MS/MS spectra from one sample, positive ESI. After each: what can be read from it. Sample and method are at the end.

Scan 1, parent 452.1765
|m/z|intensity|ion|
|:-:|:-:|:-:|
|85.0289|462|C4H5O2+|
|97.0288|388|C5H5O2+|
|109.0287|509|C6H5O2+|
|115.0392|429|C5H7O3+|
|127.0406|205||
|133.0496|419|C5H9O4+|
|141.0545|1000|C7H9O3+|
|145.0495|214|C6H9O4+|
|177.0544|136|C10H9O3+|
|237.0753|141|C12H13O5+|
Best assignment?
Likely formula C18H26O12 ([M+NH4]+, ion C18H30NO12+). Retention time: 0.6 min.

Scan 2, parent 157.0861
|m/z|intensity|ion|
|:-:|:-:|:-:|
|76.0399|207||
|83.0861|261|C6H11+|
|97.0652|1000|C6H9O+|
|111.0443|244|C6H7O2+|
|111.0807|811|C7H11O+|
|113.0712|267||
|115.0756|339|C6H11O2+|
|125.0026|226||
|128.9508|254||
|139.0753|596|C8H11O2+|
What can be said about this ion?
Ion formula C8H13O3+; adduct and structure open. Retention time: 0.6 min.

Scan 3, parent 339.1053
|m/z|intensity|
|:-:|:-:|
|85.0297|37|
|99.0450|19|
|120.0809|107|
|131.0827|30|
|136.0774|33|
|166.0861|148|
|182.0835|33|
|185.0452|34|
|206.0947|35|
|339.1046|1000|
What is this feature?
Unknown. Retention time: 0.6 min.

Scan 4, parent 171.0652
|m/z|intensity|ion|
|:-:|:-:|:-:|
|83.0497|445|C5H7O+|
|95.0495|958|C6H7O+|
|97.0652|663|C6H9O+|
|109.0650|434|C7H9O+|
|111.0443|1000|C6H7O2+|
|111.0807|515||
|114.0915|838||
|125.0598|926|C7H9O2+|
|128.0706|499||
|153.0909|499||
Annotation?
Ion formula C8H11O4+; adduct and structure open. Retention time: 0.6 min.

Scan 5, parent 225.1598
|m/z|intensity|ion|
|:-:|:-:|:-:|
|96.0812|173|C6H10N+|
|98.0968|317|C6H12N+|
|111.0919|211|C6H11N2+|
|112.0759|346|C6H10NO+|
|113.1075|126|C6H13N2+|
|114.0915|432|C6H12NO+|
|116.0708|128|C5H10NO2+|
|181.0493|294||
|208.1333|147|C12H18NO2+|
|225.1595|1000|precursor|
Which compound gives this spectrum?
Tentative composition C12H21N2O2+. Retention time: 0.6 min.

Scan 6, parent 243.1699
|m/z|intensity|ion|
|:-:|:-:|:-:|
|84.0825|65||
|96.0825|73||
|102.0930|65||
|112.0758|81|C6H10NO+|
|114.0915|488|C6H12NO+|
|207.1495|207|C12H19N2O+|
|225.1595|1000|C12H21N2O2+|
|226.1430|57||
|226.1628|159||
|243.1698|618|precursor|
Best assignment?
Ion formula C12H23N2O3+; adduct and structure open. Retention time: 0.6 min.

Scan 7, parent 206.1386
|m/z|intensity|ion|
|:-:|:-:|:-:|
|76.0763|1000|C3H10NO+|
|85.0653|51|C5H9O+|
|95.0495|63|C6H7O+|
|102.0553|278|C4H8NO2+|
|103.0756|60|C5H11O2+|
|170.1173|208|C9H16NO2+|
|171.0649|74||
|188.1280|417|C9H18NO3+|
|189.1311|56||
|206.1385|866|precursor|
What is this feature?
Neutral formula C9H19NO4 ([M+H]+); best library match Dexpanthenol, SMILES CC(C)(CO)C(O)C(=O)NCCCO. Class: Lipids and lipid-like molecules > Fatty Acyls. Retention time: 0.7 min.

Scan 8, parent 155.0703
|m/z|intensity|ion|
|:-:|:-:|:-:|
|81.0704|749|C6H9+|
|95.0496|928|C6H7O+|
|97.0288|1000|C5H5O2+|
|97.0651|537|C6H9O+|
|99.0444|491|C5H7O2+|
|109.0650|771|C7H9O+|
|111.0443|831|C6H7O2+|
|113.9639|398||
|137.0233|487||
|137.0596|574|C8H9O2+|
Annotation?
Ion formula C8H11O3+; adduct and structure open. Retention time: 0.7 min.

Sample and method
Organism listed for the study: Bike
Instrument: Q Exactive
Study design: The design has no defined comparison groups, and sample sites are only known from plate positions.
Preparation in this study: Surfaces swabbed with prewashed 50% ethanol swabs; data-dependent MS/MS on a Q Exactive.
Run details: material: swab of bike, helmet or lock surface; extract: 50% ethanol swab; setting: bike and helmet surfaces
Data set: Wide MS Course Human Habitat Group 1
